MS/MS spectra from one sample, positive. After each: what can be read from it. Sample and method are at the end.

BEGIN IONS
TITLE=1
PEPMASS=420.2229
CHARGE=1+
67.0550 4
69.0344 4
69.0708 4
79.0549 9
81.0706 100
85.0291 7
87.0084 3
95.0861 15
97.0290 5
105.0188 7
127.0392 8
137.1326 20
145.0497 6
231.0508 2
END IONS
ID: C19H34NO9+; most likely C19H30O9 as [M+NH4]+. No structure assigned. Estimated probability 0.98. Energy setting: 27.5.
Peak assignments: 145.0497 C6H9O4+; 137.1326 C10H17+; 127.0392 C6H7O3+; 105.0188 C3H5O4+; 97.0290 C5H5O2+; 95.0861 C7H11+; 85.0291 C4H5O2+; 81.0706 C6H9+; 79.0549 C6H7+; 67.0550 C5H7+
Candidates for C19H30O9 [M+NH4]+, with the chance of each: C=CC(C)(CCC=C(C)C)OC1OC(COC(=O)CC(=O)O)C(O)C(O)C1O, p=0.44; CC(C)=CCCC(C)=CCOC1OC(COC(=O)CC(=O)O)C(O)C(O)C1O, p=0.33; other, p=0.23

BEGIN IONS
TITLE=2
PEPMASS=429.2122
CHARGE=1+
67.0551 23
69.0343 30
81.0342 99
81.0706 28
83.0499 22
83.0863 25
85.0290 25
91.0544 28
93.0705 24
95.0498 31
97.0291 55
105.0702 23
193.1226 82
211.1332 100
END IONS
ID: Composition C21H33O9+; not identified further. Estimated probability 0.99. Energy setting: 27.5.
Peak assignments: 211.1332 C12H19O3+; 193.1226 C12H17O2+; 105.0702 C8H9+; 97.0291 C5H5O2+; 95.0498 C6H7O+; 93.0705 C7H9+; 91.0544 C7H7+; 85.0290 C4H5O2+; 83.0863 C6H11+; 83.0499 C5H7O+; 81.0706 C6H9+; 81.0342 C5H5O+; 69.0343 C4H5O+; 67.0551 C5H7+

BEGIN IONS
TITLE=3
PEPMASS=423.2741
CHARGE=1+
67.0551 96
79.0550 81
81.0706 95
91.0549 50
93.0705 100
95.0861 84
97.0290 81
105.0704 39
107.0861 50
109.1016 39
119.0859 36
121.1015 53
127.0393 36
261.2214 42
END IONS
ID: Composition C24H39O6+; not identified further. Estimated probability 0.99. Energy setting: 27.5.
Peak assignments: 261.2214 C18H29O+; 127.0393 C6H7O3+; 121.1015 C9H13+; 119.0859 C9H11+; 109.1016 C8H13+; 107.0861 C8H11+; 105.0704 C8H9+; 97.0290 C5H5O2+; 95.0861 C7H11+; 93.0705 C7H9+; 91.0549 C7H7+; 81.0706 C6H9+; 79.0550 C6H7+; 67.0551 C5H7+

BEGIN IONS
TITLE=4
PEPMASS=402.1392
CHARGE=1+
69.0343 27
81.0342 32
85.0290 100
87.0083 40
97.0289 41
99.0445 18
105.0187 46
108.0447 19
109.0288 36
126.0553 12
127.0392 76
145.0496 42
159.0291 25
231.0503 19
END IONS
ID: C17H24NO10+; most likely C17H20O10 as [M+NH4]+. No structure assigned. Class: Organooxygen compounds. Estimated probability 0.96. Energy setting: 27.5.
Peak assignments: 231.0503 C9H11O7+; 159.0291 C6H7O5+; 145.0496 C6H9O4+; 127.0392 C6H7O3+; 109.0288 C6H5O2+; 105.0187 C3H5O4+; 99.0445 C5H7O2+; 97.0289 C5H5O2+; 87.0083 C3H3O3+; 85.0290 C4H5O2+; 81.0342 C5H5O+; 69.0343 C4H5O+

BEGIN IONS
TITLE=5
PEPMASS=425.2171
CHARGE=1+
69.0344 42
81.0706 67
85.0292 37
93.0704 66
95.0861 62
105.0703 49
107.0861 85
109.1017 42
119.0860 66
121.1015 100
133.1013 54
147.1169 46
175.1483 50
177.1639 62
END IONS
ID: C22H33O8+; most likely C22H32O8 as [M+H]+. No structure assigned. Estimated probability 0.78. Energy setting: 27.5.
Peak assignments: 177.1639 C13H21+; 175.1483 C13H19+; 147.1169 C11H15+; 133.1013 C10H13+; 121.1015 C9H13+; 119.0860 C9H11+; 109.1017 C8H13+; 107.0861 C8H11+; 105.0703 C8H9+; 95.0861 C7H11+; 93.0704 C7H9+; 85.0292 C4H5O2+; 81.0706 C6H9+; 69.0344 C4H5O+

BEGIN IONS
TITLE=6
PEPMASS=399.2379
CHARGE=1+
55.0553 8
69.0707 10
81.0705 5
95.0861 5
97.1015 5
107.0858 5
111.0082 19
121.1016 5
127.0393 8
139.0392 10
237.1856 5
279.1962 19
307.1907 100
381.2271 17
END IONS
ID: Composition C21H35O7+; not identified further. Estimated probability 1.00. Energy setting: 27.5.
Peak assignments: 307.1907 C18H27O4+; 279.1962 C17H27O3+; 237.1856 C15H25O2+; 139.0392 C7H7O3+; 127.0393 C6H7O3+; 121.1016 C9H13+; 111.0082 C5H3O3+; 107.0858 C8H11+; 97.1015 C7H13+; 95.0861 C7H11+; 81.0705 C6H9+; 69.0707 C5H9+; 55.0553 C4H7+

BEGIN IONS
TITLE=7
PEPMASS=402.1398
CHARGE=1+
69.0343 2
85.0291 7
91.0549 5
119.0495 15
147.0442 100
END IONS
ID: Tentative composition C17H24NO10+. Estimated probability 0.74. Energy setting: 27.5.
Peak assignments: 147.0442 C9H7O2+; 119.0495 C8H7O+; 91.0549 C7H7+; 85.0291 C4H5O2+

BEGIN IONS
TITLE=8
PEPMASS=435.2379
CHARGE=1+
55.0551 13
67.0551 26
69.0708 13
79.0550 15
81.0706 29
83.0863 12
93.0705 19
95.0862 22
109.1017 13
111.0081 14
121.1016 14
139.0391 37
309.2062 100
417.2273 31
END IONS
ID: Composition C24H35O7+; not identified further. Estimated probability 0.96. Energy setting: 27.5.
Peak assignments: 417.2273 C24H33O6+; 309.2062 C18H29O4+; 139.0391 C7H7O3+; 121.1016 C9H13+; 111.0081 C5H3O3+; 109.1017 C8H13+; 95.0862 C7H11+; 93.0705 C7H9+; 83.0863 C6H11+; 81.0706 C6H9+; 79.0550 C6H7+; 69.0708 C5H9+; 67.0551 C5H7+; 55.0551 C4H7+

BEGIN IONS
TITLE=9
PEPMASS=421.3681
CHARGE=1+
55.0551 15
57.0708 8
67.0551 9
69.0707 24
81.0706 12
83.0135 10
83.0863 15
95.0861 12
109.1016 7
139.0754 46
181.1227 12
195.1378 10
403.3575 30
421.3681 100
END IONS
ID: Composition C27H49O3+; not identified further. Estimated probability 0.99. Energy setting: 27.5.
Peak assignments: 421.3681 C27H49O3+ precursor; 403.3575 C27H47O2+; 195.1378 C12H19O2+; 181.1227 C11H17O2+; 139.0754 C8H11O2+; 109.1016 C8H13+; 95.0861 C7H11+; 83.0863 C6H11+; 83.0135 C4H3O2+; 81.0706 C6H9+; 69.0707 C5H9+; 67.0551 C5H7+; 57.0708 C4H9+; 55.0551 C4H7+

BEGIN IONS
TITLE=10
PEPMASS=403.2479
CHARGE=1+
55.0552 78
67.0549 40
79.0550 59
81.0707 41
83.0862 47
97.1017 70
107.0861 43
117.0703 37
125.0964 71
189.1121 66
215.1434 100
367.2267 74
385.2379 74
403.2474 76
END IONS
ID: Composition C24H35O5+; not identified further. Estimated probability 0.99. Energy setting: 27.5.
Peak assignments: 403.2474 C24H35O5+ precursor; 385.2379 C24H33O4+; 215.1434 C15H19O+; 189.1121 C9H17O4+; 125.0964 C8H13O+; 117.0703 C9H9+; 107.0861 C8H11+; 97.1017 C7H13+; 83.0862 C6H11+; 81.0707 C6H9+; 79.0550 C6H7+; 67.0549 C5H7+; 55.0552 C4H7+

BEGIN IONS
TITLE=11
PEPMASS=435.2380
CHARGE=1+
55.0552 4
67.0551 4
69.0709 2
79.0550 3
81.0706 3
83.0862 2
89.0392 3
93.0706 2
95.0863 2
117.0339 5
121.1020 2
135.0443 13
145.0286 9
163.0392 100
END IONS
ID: Composition C24H35O7+; not identified further. Estimated probability 0.95. Energy setting: 27.5.
Peak assignments: 163.0392 C9H7O3+; 145.0286 C9H5O2+; 135.0443 C8H7O2+; 117.0339 C8H5O+; 67.0551 C5H7+

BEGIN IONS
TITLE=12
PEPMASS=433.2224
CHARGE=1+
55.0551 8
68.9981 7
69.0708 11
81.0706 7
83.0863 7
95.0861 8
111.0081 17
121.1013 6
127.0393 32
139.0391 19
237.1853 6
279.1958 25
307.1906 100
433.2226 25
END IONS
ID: C24H33O7+; most likely C24H32O7 as [M+H]+. No structure assigned. Estimated probability 0.98. Energy setting: 27.5.
Peak assignments: 433.2226 C24H33O7+ precursor; 307.1906 C18H27O4+; 279.1958 C17H27O3+; 237.1853 C15H25O2+; 139.0391 C7H7O3+; 127.0393 C6H7O3+; 121.1013 C9H13+; 111.0081 C5H3O3+; 95.0861 C7H11+; 83.0863 C6H11+; 81.0706 C6H9+; 69.0708 C5H9+; 68.9981 C3HO2+; 55.0551 C4H7+
Candidates for C24H32O7 [M+H]+, with the chance of each: O=C(CCCCCCCCCCCCc1cc(O)cc(=O)o1)Cc1cc(O)cc(=O)o1 (in silico), p=0.19; O=C(CCCCCCCCCCCCc1cc(O)cc(=O)o1)c1c(O)cc(O)cc1O (in silico), p=0.03; other, p=0.78

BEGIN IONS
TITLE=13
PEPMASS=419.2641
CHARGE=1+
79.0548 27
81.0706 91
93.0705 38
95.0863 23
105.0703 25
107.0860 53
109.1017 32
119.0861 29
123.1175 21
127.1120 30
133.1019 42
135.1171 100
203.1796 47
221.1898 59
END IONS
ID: C21H39O8+; most likely C21H38O8 as [M+H]+. No structure assigned. Estimated probability 0.93. Energy setting: 27.5.
Peak assignments: 221.1898 C15H25O+; 203.1796 C15H23+; 135.1171 C10H15+; 133.1019 C10H13+; 127.1120 C8H15O+; 123.1175 C9H15+; 119.0861 C9H11+; 109.1017 C8H13+; 107.0860 C8H11+; 105.0703 C8H9+; 95.0863 C7H11+; 93.0705 C7H9+; 81.0706 C6H9+; 79.0548 C6H7+

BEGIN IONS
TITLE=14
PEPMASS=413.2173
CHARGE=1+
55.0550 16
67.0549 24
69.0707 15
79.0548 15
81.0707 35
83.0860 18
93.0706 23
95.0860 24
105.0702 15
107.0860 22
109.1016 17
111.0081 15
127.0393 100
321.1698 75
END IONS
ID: Composition C21H33O8+; not identified further. Estimated probability 0.90. Energy setting: 27.5.
Peak assignments: 321.1698 C18H25O5+; 127.0393 C6H7O3+; 111.0081 C5H3O3+; 109.1016 C8H13+; 107.0860 C8H11+; 105.0702 C8H9+; 95.0860 C7H11+; 93.0706 C7H9+; 83.0860 C6H11+; 81.0707 C6H9+; 79.0548 C6H7+; 69.0707 C5H9+; 67.0549 C5H7+; 55.0550 C4H7+

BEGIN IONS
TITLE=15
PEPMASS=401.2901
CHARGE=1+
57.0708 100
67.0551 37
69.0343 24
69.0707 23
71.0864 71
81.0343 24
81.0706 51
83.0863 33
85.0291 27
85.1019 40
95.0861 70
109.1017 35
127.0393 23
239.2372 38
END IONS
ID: Composition C22H41O6+; not identified further. Estimated probability 1.00. Energy setting: 27.5.
Peak assignments: 239.2372 C16H31O+; 127.0393 C6H7O3+; 109.1017 C8H13+; 95.0861 C7H11+; 85.1019 C6H13+; 85.0291 C4H5O2+; 83.0863 C6H11+; 81.0706 C6H9+; 81.0343 C5H5O+; 71.0864 C5H11+; 69.0707 C5H9+; 69.0343 C4H5O+; 67.0551 C5H7+; 57.0708 C4H9+

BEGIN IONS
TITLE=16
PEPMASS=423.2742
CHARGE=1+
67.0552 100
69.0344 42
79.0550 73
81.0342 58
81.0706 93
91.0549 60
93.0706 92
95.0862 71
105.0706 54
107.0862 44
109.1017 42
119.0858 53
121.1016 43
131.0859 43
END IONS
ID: Composition C24H39O6+; not identified further. Estimated probability 0.99. Energy setting: 27.5.
Peak assignments: 131.0859 C10H11+; 121.1016 C9H13+; 119.0858 C9H11+; 109.1017 C8H13+; 107.0862 C8H11+; 105.0706 C8H9+; 95.0862 C7H11+; 93.0706 C7H9+; 91.0549 C7H7+; 81.0706 C6H9+; 81.0342 C5H5O+; 79.0550 C6H7+; 69.0344 C4H5O+; 67.0552 C5H7+

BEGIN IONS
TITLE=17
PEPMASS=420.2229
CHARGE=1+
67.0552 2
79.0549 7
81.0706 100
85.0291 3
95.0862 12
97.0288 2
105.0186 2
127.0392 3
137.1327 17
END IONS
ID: C19H34NO9+; most likely C19H30O9 as [M+NH4]+. No structure assigned. Estimated probability 0.97. Energy setting: 27.5.
Peak assignments: 137.1327 C10H17+; 95.0862 C7H11+; 81.0706 C6H9+; 79.0549 C6H7+
Candidates for C19H30O9 [M+NH4]+, with the chance of each: C=CC(C)(CCC=C(C)C)OC1OC(COC(=O)CC(=O)O)C(O)C(O)C1O, p=0.44; CC(C)=CCCC(C)=CCOC1OC(COC(=O)CC(=O)O)C(O)C(O)C1O, p=0.33; other, p=0.23

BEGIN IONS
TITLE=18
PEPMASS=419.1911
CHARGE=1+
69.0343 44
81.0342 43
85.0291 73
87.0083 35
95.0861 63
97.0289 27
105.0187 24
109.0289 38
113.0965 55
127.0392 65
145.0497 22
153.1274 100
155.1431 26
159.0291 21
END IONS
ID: Composition C19H31O10+; not identified further. Estimated probability 0.98. Energy setting: 27.5.
Peak assignments: 159.0291 C6H7O5+; 155.1431 C10H19O+; 153.1274 C10H17O+; 145.0497 C6H9O4+; 127.0392 C6H7O3+; 113.0965 C7H13O+; 109.0289 C6H5O2+; 105.0187 C3H5O4+; 97.0289 C5H5O2+; 95.0861 C7H11+; 87.0083 C3H3O3+; 85.0291 C4H5O2+; 81.0342 C5H5O+; 69.0343 C4H5O+

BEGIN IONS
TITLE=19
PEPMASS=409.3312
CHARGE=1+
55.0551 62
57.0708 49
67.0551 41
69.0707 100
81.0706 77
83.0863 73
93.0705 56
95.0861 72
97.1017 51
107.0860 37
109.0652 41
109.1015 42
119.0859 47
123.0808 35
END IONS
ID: Composition C25H45O4+; not identified further. Estimated probability 0.98. Energy setting: 27.5.
Peak assignments: 123.0808 C8H11O+; 119.0859 C9H11+; 109.1015 C8H13+; 109.0652 C7H9O+; 107.0860 C8H11+; 97.1017 C7H13+; 95.0861 C7H11+; 93.0705 C7H9+; 83.0863 C6H11+; 81.0706 C6H9+; 69.0707 C5H9+; 67.0551 C5H7+; 57.0708 C4H9+; 55.0551 C4H7+
Candidates for C25H44O4 [M+H]+, with the chance of each: CCC(C)CC(C)CC(C)CC(C)C=C(C)C=C(C)CC(C)C(C(=O)O)C(=O)O, p=0.05; 3-prop-2-enoxycarbonylhenicos-5-enoic acid, C=CCOC(=O)C(CC=CCCCCCCCCCCCCCCC)CC(=O)O, p=0.05; other, p=0.90

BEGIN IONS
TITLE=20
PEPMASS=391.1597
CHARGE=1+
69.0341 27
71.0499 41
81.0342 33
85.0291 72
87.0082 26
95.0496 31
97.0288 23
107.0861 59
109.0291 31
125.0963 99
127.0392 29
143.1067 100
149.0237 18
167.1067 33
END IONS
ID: Composition C17H27O10+; not identified further. Estimated probability 0.99. Energy setting: 27.5.
Peak assignments: 167.1067 C10H15O2+; 149.0237 C8H5O3+; 143.1067 C8H15O2+; 127.0392 C6H7O3+; 125.0963 C8H13O+; 109.0291 C6H5O2+; 107.0861 C8H11+; 97.0288 C5H5O2+; 95.0496 C6H7O+; 87.0082 C3H3O3+; 85.0291 C4H5O2+; 81.0342 C5H5O+; 71.0499 C4H7O+; 69.0341 C4H5O+

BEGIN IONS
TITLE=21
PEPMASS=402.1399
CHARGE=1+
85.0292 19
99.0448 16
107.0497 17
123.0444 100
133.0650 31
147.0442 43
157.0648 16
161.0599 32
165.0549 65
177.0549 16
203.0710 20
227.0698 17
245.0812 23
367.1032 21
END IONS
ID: Composition C17H24NO10+; not identified further. Estimated probability 1.00. Energy setting: 27.5.
Peak assignments: 367.1032 C17H19O9+; 245.0812 C14H13O4+; 203.0710 C12H11O3+; 177.0549 C10H9O3+; 165.0549 C9H9O3+; 161.0599 C10H9O2+; 157.0648 C11H9O+; 147.0442 C9H7O2+; 133.0650 C9H9O+; 123.0444 C7H7O2+; 107.0497 C7H7O+; 99.0448 C5H7O2+; 85.0292 C4H5O2+

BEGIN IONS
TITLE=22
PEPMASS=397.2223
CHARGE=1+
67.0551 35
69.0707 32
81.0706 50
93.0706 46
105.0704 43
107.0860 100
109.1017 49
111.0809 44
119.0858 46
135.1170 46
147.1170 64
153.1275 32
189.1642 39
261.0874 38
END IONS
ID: Composition C21H33O7+; not identified further. Estimated probability 1.00. Energy setting: 27.5.
Peak assignments: 189.1642 C14H21+; 153.1275 C10H17O+; 147.1170 C11H15+; 135.1170 C10H15+; 119.0858 C9H11+; 111.0809 C7H11O+; 109.1017 C8H13+; 107.0860 C8H11+; 105.0704 C8H9+; 93.0706 C7H9+; 81.0706 C6H9+; 69.0707 C5H9+; 67.0551 C5H7+

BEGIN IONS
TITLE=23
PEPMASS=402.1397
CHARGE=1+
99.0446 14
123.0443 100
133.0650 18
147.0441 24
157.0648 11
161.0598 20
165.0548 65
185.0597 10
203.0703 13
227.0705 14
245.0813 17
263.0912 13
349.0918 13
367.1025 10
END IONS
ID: C17H24NO10+; most likely C17H20O10 as [M+NH4]+. No structure assigned. Estimated probability 0.98. Energy setting: 27.5.
Peak assignments: 367.1025 C17H19O9+; 349.0918 C17H17O8+; 263.0912 C14H15O5+; 245.0813 C14H13O4+; 227.0705 C14H11O3+; 203.0703 C12H11O3+; 185.0597 C12H9O2+; 165.0548 C9H9O3+; 161.0598 C10H9O2+; 157.0648 C11H9O+; 147.0441 C9H7O2+; 133.0650 C9H9O+; 123.0443 C7H7O2+; 99.0446 C5H7O2+

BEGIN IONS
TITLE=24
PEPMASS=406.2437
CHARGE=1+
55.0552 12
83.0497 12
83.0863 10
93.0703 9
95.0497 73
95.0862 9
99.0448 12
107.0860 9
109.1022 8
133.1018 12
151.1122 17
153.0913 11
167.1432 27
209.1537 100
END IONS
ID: C19H36NO8+; most likely C19H32O8 as [M+NH4]+. No structure assigned. Estimated probability 0.95. Energy setting: 27.5.
Peak assignments: 209.1537 C13H21O2+; 167.1432 C11H19O+; 153.0913 C9H13O2+; 151.1122 C10H15O+; 133.1018 C10H13+; 109.1022 C8H13+; 107.0860 C8H11+; 99.0448 C5H7O2+; 95.0862 C7H11+; 95.0497 C6H7O+; 93.0703 C7H9+; 83.0863 C6H11+; 83.0497 C5H7O+; 55.0552 C4H7+

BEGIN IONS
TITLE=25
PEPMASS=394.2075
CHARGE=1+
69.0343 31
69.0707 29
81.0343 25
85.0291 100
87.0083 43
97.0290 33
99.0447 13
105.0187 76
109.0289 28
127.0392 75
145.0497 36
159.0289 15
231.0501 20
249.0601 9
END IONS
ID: C17H32NO9+; most likely C17H28O9 as [M+NH4]+. No structure assigned. Estimated probability 0.99. Energy setting: 27.5.
Peak assignments: 159.0289 C6H7O5+; 145.0497 C6H9O4+; 127.0392 C6H7O3+; 109.0289 C6H5O2+; 105.0187 C3H5O4+; 99.0447 C5H7O2+; 97.0290 C5H5O2+; 87.0083 C3H3O3+; 85.0291 C4H5O2+; 81.0343 C5H5O+; 69.0707 C5H9+; 69.0343 C4H5O+
Candidates for C17H28O9 [M+NH4]+, with the chance of each: C=CCCCCCCOC1OC(COC(=O)CC(=O)O)C(O)C(O)C1O (in silico), p=0.14; other, p=0.86

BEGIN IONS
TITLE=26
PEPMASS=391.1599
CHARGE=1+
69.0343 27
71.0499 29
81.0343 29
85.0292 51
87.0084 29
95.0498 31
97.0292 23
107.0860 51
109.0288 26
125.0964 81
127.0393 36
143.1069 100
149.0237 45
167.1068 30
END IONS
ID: Composition C17H27O10+; not identified further. Estimated probability 0.99. Energy setting: 27.5.
Peak assignments: 167.1068 C10H15O2+; 149.0237 C8H5O3+; 143.1069 C8H15O2+; 127.0393 C6H7O3+; 125.0964 C8H13O+; 109.0288 C6H5O2+; 107.0860 C8H11+; 97.0292 C5H5O2+; 95.0498 C6H7O+; 87.0084 C3H3O3+; 85.0292 C4H5O2+; 81.0343 C5H5O+; 71.0499 C4H7O+; 69.0343 C4H5O+

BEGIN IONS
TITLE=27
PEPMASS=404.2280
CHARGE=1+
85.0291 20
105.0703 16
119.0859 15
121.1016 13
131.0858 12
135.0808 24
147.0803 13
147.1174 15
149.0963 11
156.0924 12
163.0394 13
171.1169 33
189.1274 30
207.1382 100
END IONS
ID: C19H34NO8+; most likely C19H30O8 as [M+NH4]+. No structure assigned. Estimated probability 0.98. Energy setting: 27.5.
Peak assignments: 207.1382 C13H19O2+; 189.1274 C13H17O+; 171.1169 C13H15+; 163.0394 C9H7O3+; 149.0963 C10H13O+; 147.1174 C11H15+; 147.0803 C10H11O+; 135.0808 C9H11O+; 131.0858 C10H11+; 121.1016 C9H13+; 119.0859 C9H11+; 105.0703 C8H9+; 85.0291 C4H5O2+

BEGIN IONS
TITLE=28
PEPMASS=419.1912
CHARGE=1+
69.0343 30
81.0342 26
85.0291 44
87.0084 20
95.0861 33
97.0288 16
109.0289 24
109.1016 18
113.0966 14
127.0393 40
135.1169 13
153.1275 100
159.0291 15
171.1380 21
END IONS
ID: Composition C19H31O10+; not identified further. Estimated probability 0.98. Energy setting: 27.5.
Peak assignments: 171.1380 C10H19O2+; 159.0291 C6H7O5+; 153.1275 C10H17O+; 135.1169 C10H15+; 127.0393 C6H7O3+; 113.0966 C7H13O+; 109.1016 C8H13+; 109.0289 C6H5O2+; 97.0288 C5H5O2+; 95.0861 C7H11+; 87.0084 C3H3O3+; 85.0291 C4H5O2+; 81.0342 C5H5O+; 69.0343 C4H5O+

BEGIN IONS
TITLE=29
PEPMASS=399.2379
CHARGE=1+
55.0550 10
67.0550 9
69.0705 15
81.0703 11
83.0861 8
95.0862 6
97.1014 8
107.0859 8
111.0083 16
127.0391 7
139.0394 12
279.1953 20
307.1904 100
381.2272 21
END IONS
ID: C21H35O7+; most likely C21H34O7 as [M+H]+. No structure assigned. Estimated probability 0.99. Energy setting: 27.5.
Peak assignments: 307.1904 C18H27O4+; 139.0394 C7H7O3+; 127.0391 C6H7O3+; 111.0083 C5H3O3+; 107.0859 C8H11+; 97.1014 C7H13+; 95.0862 C7H11+; 83.0861 C6H11+; 81.0703 C6H9+; 69.0705 C5H9+; 67.0550 C5H7+; 55.0550 C4H7+
Candidates for C21H34O7 [M+H]+, with the chance of each: O=C(CCCCCCCCCCCCc1cc(O)cc(=O)o1)OCC(O)CO (in silico), p=0.12; other, p=0.88

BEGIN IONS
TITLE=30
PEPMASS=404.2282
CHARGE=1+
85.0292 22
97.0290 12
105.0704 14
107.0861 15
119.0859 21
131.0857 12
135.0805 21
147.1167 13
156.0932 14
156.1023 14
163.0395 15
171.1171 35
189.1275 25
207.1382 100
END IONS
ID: Composition C19H34NO8+; not identified further. Estimated probability 1.00. Energy setting: 27.5.
Peak assignments: 207.1382 C13H19O2+; 189.1275 C13H17O+; 171.1171 C13H15+; 163.0395 C9H7O3+; 156.1023 C8H14NO2+; 156.0932 C12H12+•; 147.1167 C11H15+; 135.0805 C9H11O+; 131.0857 C10H11+; 119.0859 C9H11+; 107.0861 C8H11+; 105.0704 C8H9+; 97.0290 C5H5O2+; 85.0292 C4H5O2+

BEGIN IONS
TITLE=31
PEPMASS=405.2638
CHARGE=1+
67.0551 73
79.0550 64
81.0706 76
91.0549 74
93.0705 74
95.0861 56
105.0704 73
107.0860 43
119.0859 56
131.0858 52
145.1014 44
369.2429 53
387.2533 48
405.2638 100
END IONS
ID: Composition C24H37O5+; not identified further. Estimated probability 0.99. Energy setting: 27.5.
Peak assignments: 405.2638 C24H37O5+ precursor; 387.2533 C24H35O4+; 369.2429 C24H33O3+; 145.1014 C11H13+; 131.0858 C10H11+; 119.0859 C9H11+; 107.0860 C8H11+; 105.0704 C8H9+; 95.0861 C7H11+; 93.0705 C7H9+; 91.0549 C7H7+; 81.0706 C6H9+; 79.0550 C6H7+; 67.0551 C5H7+

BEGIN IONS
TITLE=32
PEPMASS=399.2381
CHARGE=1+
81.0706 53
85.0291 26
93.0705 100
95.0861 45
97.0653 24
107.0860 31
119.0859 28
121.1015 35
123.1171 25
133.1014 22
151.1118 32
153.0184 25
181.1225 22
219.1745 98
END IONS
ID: C21H35O7+; most likely C21H34O7 as [M+H]+. No structure assigned. Class: Prenol lipids. Estimated probability 0.95. Energy setting: 27.5.
Peak assignments: 219.1745 C15H23O+; 181.1225 C11H17O2+; 153.0184 C7H5O4+; 151.1118 C10H15O+; 133.1014 C10H13+; 123.1171 C9H15+; 121.1015 C9H13+; 119.0859 C9H11+; 107.0860 C8H11+; 97.0653 C6H9O+; 95.0861 C7H11+; 93.0705 C7H9+; 85.0291 C4H5O2+; 81.0706 C6H9+

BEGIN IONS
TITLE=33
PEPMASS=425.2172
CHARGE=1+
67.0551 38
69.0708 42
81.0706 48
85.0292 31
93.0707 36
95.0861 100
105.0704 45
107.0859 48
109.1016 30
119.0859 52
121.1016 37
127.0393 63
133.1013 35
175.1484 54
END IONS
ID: C22H33O8+; most likely C22H32O8 as [M+H]+. No structure assigned. Estimated probability 0.78. Energy setting: 27.5.
Peak assignments: 175.1484 C13H19+; 133.1013 C10H13+; 127.0393 C6H7O3+; 121.1016 C9H13+; 119.0859 C9H11+; 109.1016 C8H13+; 107.0859 C8H11+; 105.0704 C8H9+; 95.0861 C7H11+; 93.0707 C7H9+; 85.0292 C4H5O2+; 81.0706 C6H9+; 69.0708 C5H9+; 67.0551 C5H7+

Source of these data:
Organism listed for the study: Nephrolepis auriculata
Instrument: Q Exactive
Data set: Reference metabolome of Nephrolepis auriculata, several tissues, redundant spectra removed
